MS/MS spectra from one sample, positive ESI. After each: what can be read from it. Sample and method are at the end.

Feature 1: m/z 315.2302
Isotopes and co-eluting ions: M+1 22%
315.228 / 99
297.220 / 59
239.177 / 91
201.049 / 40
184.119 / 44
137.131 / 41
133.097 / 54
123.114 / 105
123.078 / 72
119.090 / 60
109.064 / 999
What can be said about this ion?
The ion is C21H31O2+. Likely class: Steroids and steroid derivatives. Estimated probability 0.99. Observed at 827 s. CE 23.
Peaks: m/z 109.064 C7H9O+; m/z 137.131 C10H17+; m/z 239.177 C18H23+; m/z 297.220 C21H29O+; m/z 315.228 C21H31O2+ (precursor)

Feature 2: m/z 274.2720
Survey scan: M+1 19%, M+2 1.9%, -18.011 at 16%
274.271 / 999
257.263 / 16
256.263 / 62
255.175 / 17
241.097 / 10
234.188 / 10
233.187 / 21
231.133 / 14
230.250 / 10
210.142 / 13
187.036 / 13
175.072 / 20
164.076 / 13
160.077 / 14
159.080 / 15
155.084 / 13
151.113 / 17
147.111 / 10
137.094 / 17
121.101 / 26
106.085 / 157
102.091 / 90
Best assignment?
The ion is C16H36NO2+. Estimated probability 0.95. Observed at 913 s. CE 19.
Peaks: m/z 102.091 C5H12NO+; m/z 106.085 C4H12NO2+; m/z 121.101 C9H13+; m/z 256.263 C16H34NO+; m/z 274.271 C16H36NO2+ (precursor)
Candidates, with the chance of each: Palmitic acid, CCCCCCCCCCCCCCCC(=O)O as [M+NH4]+ (0.30); Lauryldiethanolamine, CCCCCCCCCCCCN(CCO)CCO as [M+H]+ (0.07); none of these (0.63)

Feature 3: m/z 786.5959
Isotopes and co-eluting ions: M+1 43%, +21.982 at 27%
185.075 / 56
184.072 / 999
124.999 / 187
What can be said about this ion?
Fragments are those of a phosphatidylcholine. Mass fits PC 36:2, C44H84NO8P, as [M+H]+. Only the total of carbons and double bonds is known. Observed at 778 s. CE 60.
Peaks: m/z 124.999 C2H6O4P+; m/z 184.072 C5H15NO4P+

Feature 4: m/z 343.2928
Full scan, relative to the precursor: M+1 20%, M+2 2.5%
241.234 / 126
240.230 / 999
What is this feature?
The ion is C19H39N2O3+. Likely class: Carboxylic acids and derivatives. Estimated probability 1.00. Observed at 1018 s. CE 25.
Peaks: m/z 240.230 C15H30NO+

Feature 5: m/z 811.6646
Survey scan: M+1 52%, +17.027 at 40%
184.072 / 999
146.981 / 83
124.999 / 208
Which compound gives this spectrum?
Ion C47H92N2O6P+, likely [M+H]+ of C47H91N2O6P; structure open. Likely class: Sphingolipids. Estimated probability 0.95. Observed at 771 s. CE 62.
Peaks: m/z 124.999 C2H6O4P+; m/z 184.072 C5H15NO4P+

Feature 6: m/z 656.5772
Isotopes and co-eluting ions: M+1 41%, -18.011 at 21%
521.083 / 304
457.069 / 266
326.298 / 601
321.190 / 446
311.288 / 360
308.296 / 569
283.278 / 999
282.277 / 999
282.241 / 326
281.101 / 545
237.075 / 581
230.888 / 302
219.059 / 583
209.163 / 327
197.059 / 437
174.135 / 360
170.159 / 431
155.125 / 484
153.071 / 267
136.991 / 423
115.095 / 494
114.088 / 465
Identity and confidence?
Unassigned. Observed at 870 s. CE 50.

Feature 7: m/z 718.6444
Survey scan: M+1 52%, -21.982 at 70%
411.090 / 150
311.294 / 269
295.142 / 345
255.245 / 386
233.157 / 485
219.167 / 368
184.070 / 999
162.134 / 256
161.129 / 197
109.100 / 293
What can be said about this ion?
No confident match or formula. Observed at 757 s. CE 55.

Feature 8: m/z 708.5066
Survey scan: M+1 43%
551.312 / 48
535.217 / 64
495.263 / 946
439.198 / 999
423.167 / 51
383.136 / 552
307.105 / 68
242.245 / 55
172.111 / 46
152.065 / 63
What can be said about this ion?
No annotation. Observed at 969 s. CE 54.

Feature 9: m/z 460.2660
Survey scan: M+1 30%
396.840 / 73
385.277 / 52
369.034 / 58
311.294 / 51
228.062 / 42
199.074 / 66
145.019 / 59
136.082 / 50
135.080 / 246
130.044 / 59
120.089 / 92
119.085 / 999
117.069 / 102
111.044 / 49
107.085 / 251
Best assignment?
The ion is C26H38NO6+. Estimated probability 0.91. Observed at 893 s. CE 34.
Peaks: m/z 107.085 C8H11+; m/z 111.044 C6H7O2+; m/z 117.069 C9H9+; m/z 119.085 C9H11+; m/z 135.080 C9H11O+; m/z 199.074 C13H11O2+

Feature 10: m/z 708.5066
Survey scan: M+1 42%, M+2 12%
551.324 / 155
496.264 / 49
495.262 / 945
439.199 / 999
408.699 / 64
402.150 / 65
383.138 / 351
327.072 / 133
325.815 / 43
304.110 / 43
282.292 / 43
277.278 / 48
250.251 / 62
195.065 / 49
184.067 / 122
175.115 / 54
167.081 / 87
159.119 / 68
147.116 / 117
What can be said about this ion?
No confident match or formula. Observed at 847 s. CE 54.

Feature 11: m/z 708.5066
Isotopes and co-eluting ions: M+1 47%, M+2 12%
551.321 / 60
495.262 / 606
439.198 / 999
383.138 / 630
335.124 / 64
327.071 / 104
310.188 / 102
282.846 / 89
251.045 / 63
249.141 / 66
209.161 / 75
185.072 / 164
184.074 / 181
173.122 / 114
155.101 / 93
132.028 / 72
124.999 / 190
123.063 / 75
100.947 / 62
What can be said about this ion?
No annotation. Observed at 1003 s. CE 54.

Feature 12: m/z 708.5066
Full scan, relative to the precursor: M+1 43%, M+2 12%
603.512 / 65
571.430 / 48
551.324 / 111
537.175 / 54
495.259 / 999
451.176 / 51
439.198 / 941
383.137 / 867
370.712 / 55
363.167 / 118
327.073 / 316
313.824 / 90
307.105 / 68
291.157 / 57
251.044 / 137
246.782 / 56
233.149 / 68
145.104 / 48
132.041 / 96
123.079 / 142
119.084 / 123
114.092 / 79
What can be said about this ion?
No confident match or formula. Observed at 864 s. CE 54.

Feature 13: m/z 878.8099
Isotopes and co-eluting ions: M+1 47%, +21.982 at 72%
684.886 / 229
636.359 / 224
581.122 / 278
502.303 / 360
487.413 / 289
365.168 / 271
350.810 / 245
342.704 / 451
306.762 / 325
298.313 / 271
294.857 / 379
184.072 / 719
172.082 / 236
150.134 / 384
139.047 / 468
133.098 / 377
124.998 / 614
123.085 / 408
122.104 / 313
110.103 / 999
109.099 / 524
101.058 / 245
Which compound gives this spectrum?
Unassigned. Observed at 928 s. CE 68.

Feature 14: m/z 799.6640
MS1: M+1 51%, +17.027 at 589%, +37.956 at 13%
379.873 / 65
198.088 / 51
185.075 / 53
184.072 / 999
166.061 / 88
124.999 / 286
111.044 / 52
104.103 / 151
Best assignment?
Lipid: SM 41:2;O2 (C46H91N2O6P, [M+H]+). Observed at 763 s. CE 62.
Peaks: m/z 111.044 C6H7O2+; m/z 124.999 C2H6O4P+; m/z 166.061 C5H13NO3P+; m/z 184.072 C5H15NO4P+; m/z 198.088 C6H17NO4P+

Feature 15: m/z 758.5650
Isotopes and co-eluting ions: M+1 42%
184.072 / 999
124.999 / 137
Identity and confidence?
Fragments are those of a phosphatidylcholine. Mass fits PC 34:2, C42H80NO8P, as [M+H]+. Observed at 783 s. CE 58.
Peaks: m/z 124.999 C2H6O4P+; m/z 184.072 C5H15NO4P+

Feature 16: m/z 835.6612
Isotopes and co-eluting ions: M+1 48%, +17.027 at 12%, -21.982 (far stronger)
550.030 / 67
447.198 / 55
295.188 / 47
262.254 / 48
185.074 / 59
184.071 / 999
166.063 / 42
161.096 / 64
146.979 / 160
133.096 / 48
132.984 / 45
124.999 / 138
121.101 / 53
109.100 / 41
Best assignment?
The ion is C47H93N2NaO6P+. This ion alone may not settle the call. Estimated probability 0.98. Observed at 789 s. CE 64.
Peaks: m/z 109.100 C8H13+; m/z 121.101 C9H13+; m/z 133.096 C5H13N2O2+; m/z 166.063 C12H8N+

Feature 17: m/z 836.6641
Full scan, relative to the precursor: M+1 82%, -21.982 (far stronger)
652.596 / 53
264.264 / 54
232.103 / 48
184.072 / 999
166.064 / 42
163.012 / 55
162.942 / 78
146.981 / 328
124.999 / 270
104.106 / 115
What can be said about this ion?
Unassigned. Observed at 768 s. CE 64.

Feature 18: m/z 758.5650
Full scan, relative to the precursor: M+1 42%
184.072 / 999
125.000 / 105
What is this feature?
Fragments are those of a phosphatidylcholine. Mass fits PC 34:2, C42H80NO8P, as [M+H]+. Sum composition; the individual chains are not resolved. Observed at 763 s. CE 58.
Peaks: m/z 184.072 C5H15NO4P+

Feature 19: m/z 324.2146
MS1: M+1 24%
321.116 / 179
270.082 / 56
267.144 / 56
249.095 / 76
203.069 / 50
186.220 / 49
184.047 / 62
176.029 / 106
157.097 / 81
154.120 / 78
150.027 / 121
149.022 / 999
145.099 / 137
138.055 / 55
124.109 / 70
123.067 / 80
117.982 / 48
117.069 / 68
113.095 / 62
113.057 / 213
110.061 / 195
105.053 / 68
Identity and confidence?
The ion is C18H30NO4+. Likely class: Benzene and substituted derivatives. Estimated probability 0.95. Observed at 991 s. CE 23.
Peaks: m/z 105.053 C4H9O3+; m/z 113.095 C7H13O+; m/z 117.069 C9H9+; m/z 145.099 C11H13+; m/z 149.022 C8H5O3+

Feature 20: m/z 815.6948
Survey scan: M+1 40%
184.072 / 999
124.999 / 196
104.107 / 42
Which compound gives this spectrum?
Fragments are those of a sphingomyelin. Mass fits SM 42:1;O2, C47H95N2O6P, as [M+H]+. Observed at 780 s. CE 63.
Peaks: m/z 104.107 C5H14NO+; m/z 124.999 C2H6O4P+; m/z 184.072 C5H15NO4P+

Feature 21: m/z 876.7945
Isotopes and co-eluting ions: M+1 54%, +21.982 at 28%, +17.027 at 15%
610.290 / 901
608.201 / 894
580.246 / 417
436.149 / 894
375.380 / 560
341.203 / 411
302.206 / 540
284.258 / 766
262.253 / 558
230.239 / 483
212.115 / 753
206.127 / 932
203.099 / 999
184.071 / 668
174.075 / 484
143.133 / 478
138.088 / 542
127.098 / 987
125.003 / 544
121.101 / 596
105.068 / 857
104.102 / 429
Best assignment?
No confident match or formula. Observed at 902 s. CE 68.

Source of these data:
Organism or sample type: Homo sapiens
MS platform: Agilent 6550 QTOF
Sample: method: RPLC positive mode; material: follicular fluid; sample source: Follicular fluid; fertility status: Control
Study: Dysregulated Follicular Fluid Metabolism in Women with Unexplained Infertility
